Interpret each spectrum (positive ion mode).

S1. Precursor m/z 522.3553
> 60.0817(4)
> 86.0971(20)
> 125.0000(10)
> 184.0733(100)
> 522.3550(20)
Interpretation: Ion formula C26H53NO7P+; adduct and structure open. Energy setting: 27.5.
Annotated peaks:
- 60.0817 C3H10N+
- 86.0971 C5H12N+
- 125.0000 C2H6O4P+
- 184.0733 C5H15NO4P+
- 522.3550 C26H53NO7P+ (precursor)

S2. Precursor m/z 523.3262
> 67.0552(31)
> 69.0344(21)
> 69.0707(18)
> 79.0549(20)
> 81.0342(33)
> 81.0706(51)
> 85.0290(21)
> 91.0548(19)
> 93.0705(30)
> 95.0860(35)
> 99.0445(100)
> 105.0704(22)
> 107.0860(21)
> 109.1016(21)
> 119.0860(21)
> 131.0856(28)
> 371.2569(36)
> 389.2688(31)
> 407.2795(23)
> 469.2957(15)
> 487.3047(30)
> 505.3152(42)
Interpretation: Best ion formula, uncertain: C29H47O8+. Energy setting: 27.5.
Annotated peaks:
- 67.0552 C5H7+
- 69.0344 C4H5O+
- 69.0707 C5H9+
- 79.0549 C6H7+
- 81.0342 C5H5O+
- 81.0706 C6H9+
- 85.0290 C4H5O2+
- 91.0548 C7H7+
- 93.0705 C7H9+
- 95.0860 C7H11+
- 99.0445 C5H7O2+
- 105.0704 C8H9+
- 107.0860 C8H11+
- 109.1016 C8H13+
- 119.0860 C9H11+
- 131.0856 C10H11+
- 371.2569 C24H35O3+
- 389.2688 C24H37O4+
- 407.2795 C24H39O5+
- 469.2957 C29H41O5+ loss of 3 H2O
- 487.3047 C29H43O6+ loss of 2 H2O
- 505.3152 C29H45O7+ loss of H2O

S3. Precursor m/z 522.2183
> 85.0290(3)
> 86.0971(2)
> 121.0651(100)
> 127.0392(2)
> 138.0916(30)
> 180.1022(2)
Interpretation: Formula only (level 4): ion C22H36NO13+; adduct uncertain. Energy setting: 27.5.
Annotated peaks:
- 121.0651 C8H9O+

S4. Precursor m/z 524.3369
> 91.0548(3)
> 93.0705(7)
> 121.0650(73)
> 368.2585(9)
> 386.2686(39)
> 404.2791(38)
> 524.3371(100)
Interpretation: Best ion formula, uncertain: C32H46NO5+. Energy setting: 27.5.
Annotated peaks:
- 93.0705 C7H9+
- 121.0650 C8H9O+
- 368.2585 C24H34NO2+
- 386.2686 C24H36NO3+
- 404.2791 C24H38NO4+
- 524.3371 C32H46NO5+ (precursor)

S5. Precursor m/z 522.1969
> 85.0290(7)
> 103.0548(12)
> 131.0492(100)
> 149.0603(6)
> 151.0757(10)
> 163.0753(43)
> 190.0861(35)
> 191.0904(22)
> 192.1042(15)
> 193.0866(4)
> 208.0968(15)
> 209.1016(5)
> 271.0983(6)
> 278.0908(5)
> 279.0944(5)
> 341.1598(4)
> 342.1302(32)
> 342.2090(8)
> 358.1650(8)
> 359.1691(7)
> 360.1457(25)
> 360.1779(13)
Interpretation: Ion formula C25H32NO11+; adduct and structure open. Energy setting: 27.5.
Annotated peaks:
- 85.0290 C4H5O2+
- 103.0548 C8H7+
- 131.0492 C9H7O+
- 149.0603 C9H9O2+
- 151.0757 C9H11O2+
- 163.0753 C10H11O2+
- 190.0861 C11H12NO2+
- 193.0866 C11H13O3+
- 208.0968 C11H14NO3+
- 341.1598 C17H25O7+
- 342.1302 C16H22O8+•
- 358.1650 C20H24NO5+
- 359.1691 C17H27O8+
- 360.1457 C19H22NO6+
- 360.1779 C17H28O8+•

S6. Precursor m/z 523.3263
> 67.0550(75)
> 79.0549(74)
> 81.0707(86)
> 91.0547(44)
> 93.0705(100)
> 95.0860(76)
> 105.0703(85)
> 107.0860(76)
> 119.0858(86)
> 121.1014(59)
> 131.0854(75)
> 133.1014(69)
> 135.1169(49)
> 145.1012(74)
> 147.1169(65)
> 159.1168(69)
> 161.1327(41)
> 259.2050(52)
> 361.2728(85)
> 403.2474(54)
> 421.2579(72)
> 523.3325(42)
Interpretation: Ion formula C29H47O8+; adduct and structure open. Energy setting: 27.5.
Annotated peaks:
- 67.0550 C5H7+
- 79.0549 C6H7+
- 81.0707 C6H9+
- 91.0547 C7H7+
- 93.0705 C7H9+
- 95.0860 C7H11+
- 105.0703 C8H9+
- 107.0860 C8H11+
- 119.0858 C9H11+
- 121.1014 C9H13+
- 131.0854 C10H11+
- 133.1014 C10H13+
- 135.1169 C10H15+
- 145.1012 C11H13+
- 147.1169 C11H15+
- 159.1168 C12H15+
- 161.1327 C12H17+
- 259.2050 C18H27O+
- 361.2728 C23H37O3+
- 403.2474 C24H35O5+
- 421.2579 C24H37O6+
- 523.3325 C29H47O8+ (precursor)

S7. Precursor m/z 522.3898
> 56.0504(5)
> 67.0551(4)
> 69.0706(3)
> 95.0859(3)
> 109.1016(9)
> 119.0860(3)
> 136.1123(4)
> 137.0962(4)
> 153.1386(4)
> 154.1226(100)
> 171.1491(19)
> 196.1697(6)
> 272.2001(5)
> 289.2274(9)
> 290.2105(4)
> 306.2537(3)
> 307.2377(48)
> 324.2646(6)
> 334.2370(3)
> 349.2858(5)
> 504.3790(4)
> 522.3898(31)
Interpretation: C29H52N3O5+; most likely C29H51N3O5 as [M+H]+. No structure assigned. Energy setting: 27.5.
Annotated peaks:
- 56.0504 C3H6N+
- 109.1016 C8H13+
- 136.1123 C9H14N+
- 137.0962 C9H13O+
- 153.1386 C9H17N2+
- 154.1226 C9H16NO+
- 171.1491 C9H19N2O+
- 196.1697 C12H22NO+
- 272.2001 C18H26NO+
- 289.2274 C18H29N2O+
- 290.2105 C18H28NO2+
- 307.2377 C18H31N2O2+
- 324.2646 C18H34N3O2+
- 349.2858 C21H37N2O2+
- 504.3790 C29H50N3O4+ loss of H2O
- 522.3898 C29H52N3O5+ (precursor)

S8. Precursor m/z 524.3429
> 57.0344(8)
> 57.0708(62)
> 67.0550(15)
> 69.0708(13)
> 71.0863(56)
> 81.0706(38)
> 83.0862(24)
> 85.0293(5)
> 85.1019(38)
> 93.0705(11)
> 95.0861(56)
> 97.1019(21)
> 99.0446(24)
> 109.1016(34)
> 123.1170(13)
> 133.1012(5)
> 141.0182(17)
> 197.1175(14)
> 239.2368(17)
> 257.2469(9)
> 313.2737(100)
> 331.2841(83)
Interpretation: C25H50NO10+; most likely C25H46O10 as [M+NH4]+. No structure assigned. Likely class: Fatty Acyls. Energy setting: 27.5.
Annotated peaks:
- 57.0344 C3H5O+
- 57.0708 C4H9+
- 67.0550 C5H7+
- 69.0708 C5H9+
- 71.0863 C5H11+
- 81.0706 C6H9+
- 83.0862 C6H11+
- 85.0293 C4H5O2+
- 85.1019 C6H13+
- 93.0705 C7H9+
- 95.0861 C7H11+
- 97.1019 C7H13+
- 99.0446 C5H7O2+
- 109.1016 C8H13+
- 123.1170 C9H15+
- 133.1012 C10H13+
- 141.0182 C6H5O4+
- 197.1175 C11H17O3+
- 239.2368 C16H31O+
- 257.2469 C16H33O2+
- 313.2737 C19H37O3+
- 331.2841 C19H39O4+
Chance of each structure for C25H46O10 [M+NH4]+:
- 0.16 CCCCCCCCCCCCCCCC(=O)OCC(O)COC1OC(C(=O)O)C(O)C(O)C1O (in silico)
- 0.05 CCCCCCCCCCCCCCCC(=O)OCC(CO)OC1OC(C(=O)O)C(O)C(O)C1O (in silico)
- 0.79 something else

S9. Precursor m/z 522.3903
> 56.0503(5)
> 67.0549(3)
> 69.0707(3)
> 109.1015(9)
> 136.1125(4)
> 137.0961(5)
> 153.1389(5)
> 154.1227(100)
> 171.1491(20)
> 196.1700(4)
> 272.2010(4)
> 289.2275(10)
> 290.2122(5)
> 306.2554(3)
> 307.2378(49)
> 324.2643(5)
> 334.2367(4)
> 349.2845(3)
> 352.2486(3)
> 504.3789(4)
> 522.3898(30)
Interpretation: C29H52N3O5+; most likely C29H51N3O5 as [M+H]+. No structure assigned. Energy setting: 27.5.
Annotated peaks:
- 56.0503 C3H6N+
- 109.1015 C8H13+
- 137.0961 C9H13O+
- 153.1389 C9H17N2+
- 154.1227 C9H16NO+
- 171.1491 C9H19N2O+
- 289.2275 C18H29N2O+
- 290.2122 C18H28NO2+
- 307.2378 C18H31N2O2+
- 324.2643 C18H34N3O2+
- 334.2367 C20H32NO3+
- 504.3789 C29H50N3O4+ loss of H2O
- 522.3898 C29H52N3O5+ (precursor)

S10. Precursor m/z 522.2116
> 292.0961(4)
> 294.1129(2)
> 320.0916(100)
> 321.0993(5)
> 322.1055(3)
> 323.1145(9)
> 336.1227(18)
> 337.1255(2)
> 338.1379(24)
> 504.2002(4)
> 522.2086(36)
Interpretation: Formula C29H31NO8 ([M+H]+), rings plus double bonds: 15. No structure assigned. Energy setting: 27.5.
Annotated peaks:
- 292.0961 C18H14NO3+
- 320.0916 C19H14NO4+
- 336.1227 C20H18NO4+
- 338.1379 C20H20NO4+
- 522.2086 C29H32NO8+ (precursor)

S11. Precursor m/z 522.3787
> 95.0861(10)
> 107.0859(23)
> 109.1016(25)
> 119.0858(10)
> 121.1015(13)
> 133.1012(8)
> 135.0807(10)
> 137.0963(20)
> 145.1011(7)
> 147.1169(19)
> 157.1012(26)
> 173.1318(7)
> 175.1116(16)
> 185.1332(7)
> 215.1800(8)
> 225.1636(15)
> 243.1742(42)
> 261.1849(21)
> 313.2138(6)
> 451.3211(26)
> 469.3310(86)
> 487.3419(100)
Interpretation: Ion formula C30H52NO6+; adduct and structure open. Energy setting: 27.5.
Annotated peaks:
- 95.0861 C7H11+
- 107.0859 C8H11+
- 109.1016 C8H13+
- 119.0858 C9H11+
- 121.1015 C9H13+
- 133.1012 C10H13+
- 135.0807 C9H11O+
- 137.0963 C9H13O+
- 145.1011 C11H13+
- 147.1169 C11H15+
- 157.1012 C12H13+
- 173.1318 C13H17+
- 175.1116 C12H15O+
- 185.1332 C14H17+
- 215.1800 C16H23+
- 225.1636 C17H21+
- 243.1742 C17H23O+
- 261.1849 C17H25O2+
- 451.3211 C30H43O3+ loss of H9NO3
- 469.3310 C30H45O4+ loss of 2 H2O + NH3
- 487.3419 C30H47O5+ loss of H2O + NH3

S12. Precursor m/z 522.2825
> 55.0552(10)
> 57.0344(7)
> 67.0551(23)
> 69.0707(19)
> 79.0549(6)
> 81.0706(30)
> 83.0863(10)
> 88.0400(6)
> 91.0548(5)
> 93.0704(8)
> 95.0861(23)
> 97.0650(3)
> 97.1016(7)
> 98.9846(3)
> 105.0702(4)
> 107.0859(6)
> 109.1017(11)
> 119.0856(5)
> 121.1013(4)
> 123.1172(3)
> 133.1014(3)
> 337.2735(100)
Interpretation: Ion formula C24H45NO9P+; adduct and structure open. Likely class: Glycerophospholipids. Energy setting: 27.5.
Annotated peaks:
- 55.0552 C4H7+
- 57.0344 C3H5O+
- 67.0551 C5H7+
- 69.0707 C5H9+
- 79.0549 C6H7+
- 81.0706 C6H9+
- 83.0863 C6H11+
- 88.0400 C3H6NO2+
- 91.0548 C7H7+
- 93.0704 C7H9+
- 95.0861 C7H11+
- 97.1016 C7H13+
- 107.0859 C8H11+
- 109.1017 C8H13+
- 119.0856 C9H11+
- 337.2735 C21H37O3+

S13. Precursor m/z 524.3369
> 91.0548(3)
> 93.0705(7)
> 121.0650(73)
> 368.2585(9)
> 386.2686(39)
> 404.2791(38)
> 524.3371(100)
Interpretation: Best ion formula, uncertain: C32H46NO5+. Energy setting: 27.5.
Annotated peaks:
- 93.0705 C7H9+
- 121.0650 C8H9O+
- 368.2585 C24H34NO2+
- 386.2686 C24H36NO3+
- 404.2791 C24H38NO4+
- 524.3371 C32H46NO5+ (precursor)

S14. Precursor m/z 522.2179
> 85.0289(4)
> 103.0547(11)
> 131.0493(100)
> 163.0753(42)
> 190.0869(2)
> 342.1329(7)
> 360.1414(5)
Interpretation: C22H36NO13+; most likely C22H32O13 as [M+NH4]+. No structure assigned. Energy setting: 27.5.
Annotated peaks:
- 103.0547 C8H7+
- 131.0493 C9H7O+
- 163.0753 C10H11O2+
- 342.1329 C19H20NO5+

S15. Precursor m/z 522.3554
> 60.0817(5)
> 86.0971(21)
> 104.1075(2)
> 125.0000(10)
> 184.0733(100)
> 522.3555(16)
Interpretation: [M+H]+ of LPC 18:1, C26H52NO7P (rule-based lipid annotation). Energy setting: 27.5.
Annotated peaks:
- 60.0817 C3H10N+
- 86.0971 C5H12N+
- 125.0000 C2H6O4P+
- 184.0733 C5H15NO4P+
- 522.3555 C26H53NO7P+ (precursor)

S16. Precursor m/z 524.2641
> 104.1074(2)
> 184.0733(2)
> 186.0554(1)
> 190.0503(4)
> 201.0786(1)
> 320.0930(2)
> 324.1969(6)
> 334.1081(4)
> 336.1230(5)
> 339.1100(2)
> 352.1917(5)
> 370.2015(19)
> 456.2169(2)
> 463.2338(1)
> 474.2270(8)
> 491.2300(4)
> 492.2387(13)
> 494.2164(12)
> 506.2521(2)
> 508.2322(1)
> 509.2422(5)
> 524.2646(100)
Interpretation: Best ion formula, uncertain: C30H38NO7+. Energy setting: 27.5.
Annotated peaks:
- 104.1074 C5H14NO+
- 186.0554 C11H8NO2+
- 190.0503 C10H8NO3+
- 320.0930 C19H14NO4+
- 324.1969 C21H26NO2+
- 334.1081 C20H16NO4+
- 336.1230 C20H18NO4+
- 352.1917 C22H26NO3+
- 370.2015 C22H28NO4+
- 456.2169 C29H30NO4+ loss of CH8O3
- 474.2270 C29H32NO5+ loss of CH6O2
- 491.2300 C29H33NO6+•
- 492.2387 C29H34NO6+ loss of CH4O
- 494.2164 C28H32NO7+ loss of C2H6
- 506.2521 C30H36NO6+ loss of H2O
- 508.2322 C29H34NO7+ loss of CH4
- 509.2422 C29H35NO7+•
- 524.2646 C30H38NO7+ (precursor)

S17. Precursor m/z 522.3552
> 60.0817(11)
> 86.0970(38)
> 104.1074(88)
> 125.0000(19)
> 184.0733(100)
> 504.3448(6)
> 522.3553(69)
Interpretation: LPC 18:1, C26H52NO7P, [M+H]+; lysophosphatidylcholine by its class-specific fragments. Energy setting: 27.5.
Annotated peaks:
- 60.0817 C3H10N+
- 86.0970 C5H12N+
- 104.1074 C5H14NO+
- 125.0000 C2H6O4P+
- 184.0733 C5H15NO4P+
- 504.3448 C26H51NO6P+ loss of H2O
- 522.3553 C26H53NO7P+ (precursor)

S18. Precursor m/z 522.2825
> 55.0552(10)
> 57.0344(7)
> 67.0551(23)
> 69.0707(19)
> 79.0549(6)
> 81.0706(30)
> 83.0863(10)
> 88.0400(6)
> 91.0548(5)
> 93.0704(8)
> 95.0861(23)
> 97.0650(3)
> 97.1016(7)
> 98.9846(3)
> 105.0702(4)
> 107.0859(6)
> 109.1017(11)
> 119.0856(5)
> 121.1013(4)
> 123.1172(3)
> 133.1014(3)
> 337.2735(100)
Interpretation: Ion formula C24H45NO9P+; adduct and structure open. Energy setting: 27.5.
Annotated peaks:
- 55.0552 C4H7+
- 57.0344 C3H5O+
- 67.0551 C5H7+
- 69.0707 C5H9+
- 79.0549 C6H7+
- 81.0706 C6H9+
- 83.0863 C6H11+
- 88.0400 C3H6NO2+
- 91.0548 C7H7+
- 93.0704 C7H9+
- 95.0861 C7H11+
- 97.1016 C7H13+
- 107.0859 C8H11+
- 109.1017 C8H13+
- 119.0856 C9H11+
- 337.2735 C21H37O3+

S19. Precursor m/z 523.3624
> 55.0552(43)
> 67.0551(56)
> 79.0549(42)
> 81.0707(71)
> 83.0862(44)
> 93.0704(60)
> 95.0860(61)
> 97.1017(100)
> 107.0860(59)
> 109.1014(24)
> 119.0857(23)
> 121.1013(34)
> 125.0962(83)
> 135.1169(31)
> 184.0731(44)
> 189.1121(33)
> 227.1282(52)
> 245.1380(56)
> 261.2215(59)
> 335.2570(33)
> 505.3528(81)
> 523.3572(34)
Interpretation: The ion is best explained as C30H51O7+. Energy setting: 27.5.
Annotated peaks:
- 55.0552 C4H7+
- 67.0551 C5H7+
- 79.0549 C6H7+
- 81.0707 C6H9+
- 83.0862 C6H11+
- 93.0704 C7H9+
- 95.0860 C7H11+
- 97.1017 C7H13+
- 107.0860 C8H11+
- 109.1014 C8H13+
- 119.0857 C9H11+
- 121.1013 C9H13+
- 125.0962 C8H13O+
- 135.1169 C10H15+
- 184.0731 C9H12O4+•
- 189.1121 C9H17O4+
- 227.1282 C12H19O4+
- 245.1380 C12H21O5+
- 261.2215 C18H29O+
- 335.2570 C21H35O3+
- 505.3528 C30H49O6+ loss of H2O
- 523.3572 C30H51O7+ (precursor)

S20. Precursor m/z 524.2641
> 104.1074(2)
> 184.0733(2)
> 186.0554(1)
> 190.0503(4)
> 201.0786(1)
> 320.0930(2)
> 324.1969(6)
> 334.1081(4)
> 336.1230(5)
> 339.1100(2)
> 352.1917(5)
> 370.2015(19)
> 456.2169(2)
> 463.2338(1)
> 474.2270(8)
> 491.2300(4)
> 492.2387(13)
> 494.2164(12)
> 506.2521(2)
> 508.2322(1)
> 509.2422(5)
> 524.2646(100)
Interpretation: Best ion formula, uncertain: C30H38NO7+. Energy setting: 27.5.
Annotated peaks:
- 104.1074 C5H14NO+
- 186.0554 C11H8NO2+
- 190.0503 C10H8NO3+
- 320.0930 C19H14NO4+
- 324.1969 C21H26NO2+
- 334.1081 C20H16NO4+
- 336.1230 C20H18NO4+
- 352.1917 C22H26NO3+
- 370.2015 C22H28NO4+
- 456.2169 C29H30NO4+ loss of CH8O3
- 474.2270 C29H32NO5+ loss of CH6O2
- 491.2300 C29H33NO6+•
- 492.2387 C29H34NO6+ loss of CH4O
- 494.2164 C28H32NO7+ loss of C2H6
- 506.2521 C30H36NO6+ loss of H2O
- 508.2322 C29H34NO7+ loss of CH4
- 509.2422 C29H35NO7+•
- 524.2646 C30H38NO7+ (precursor)

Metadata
Source given for the study: Coptis chinensis
Mass spectrometer: Q Exactive
Data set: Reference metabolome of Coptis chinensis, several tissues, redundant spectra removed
